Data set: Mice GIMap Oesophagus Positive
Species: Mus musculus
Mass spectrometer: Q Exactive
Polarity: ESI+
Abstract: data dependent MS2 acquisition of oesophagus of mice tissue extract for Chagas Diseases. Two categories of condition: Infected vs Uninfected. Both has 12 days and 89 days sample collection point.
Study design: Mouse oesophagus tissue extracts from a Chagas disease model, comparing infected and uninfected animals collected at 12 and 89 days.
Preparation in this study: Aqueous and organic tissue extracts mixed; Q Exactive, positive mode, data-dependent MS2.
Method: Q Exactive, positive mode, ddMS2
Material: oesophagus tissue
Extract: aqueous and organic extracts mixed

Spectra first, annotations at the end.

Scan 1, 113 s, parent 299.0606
57.070:22[C4H9+] 116.966:25 142.982:53[CH3O8+] 154.982:100[C2H3O8+] 168.997:30[C3H5O8+] 180.997:24[C4H5O8+] 199.008:43[C4H7O9+] 211.008:99[C5H7O9+ (C4H8O2 lost)] 213.023:22[C5H9O9+ (C4H6O2 lost)] 299.060:86[C9H15O11+ (precursor)]
Scan 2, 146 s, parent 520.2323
70.065:26[C4H8N+] 76.022:68[C2H6NS+] 86.096:32[C5H12N+] 162.022:39[C5H8NO3S+] 179.048:60 181.122:26[C11H17O2+] 213.095:37[C11H17O2S+] 373.179:100[C17H29N2O5S+] 391.190:31[C17H31N2O6S+] 445.199:25[C20H33N2O7S+ (C2H5NO2 lost)]
Scan 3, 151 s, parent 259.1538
55.055:69[C4H7+] 79.054:23[C6H7+] 83.086:29[C6H11+] 97.101:86[C7H13+] 107.086:33[C8H11+] 125.096:85[C8H13O+] 171.102:26[C9H15O3+ (C4H8O2 lost)] 189.112:29[C9H17O4+ (C4H6O lost)] 203.128:41[C10H19O4+ (C3H4O lost)] 259.154:100[C13H23O5+ (precursor)]

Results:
1 (299.0606): Level 4: C9H14O11 | [M+H]+.
2 (520.2323): Ion C22H38N3O9S+, likely [M+H]+ of C22H37N3O9S; structure open. Class: Carboxylic acids and derivatives.
3 (259.1538): Ion C13H23O5+, likely [M+H]+ of C13H22O5; structure open.
Chance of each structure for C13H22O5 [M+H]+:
  COC(=O)CCCCCCCC(=O)OCC1CO1 (in silico): 0.05
  9-[(3-methyloxiran-2-yl)methoxy]-9-oxononanoic acid, CC1OC1COC(=O)CCCCCCCC(=O)O: 0.04
  10-(oxiran-2-ylmethoxy)-10-oxodecanoic acid, O=C(O)CCCCCCCCC(=O)OCC1CO1: 0.03
  none of these: 0.88
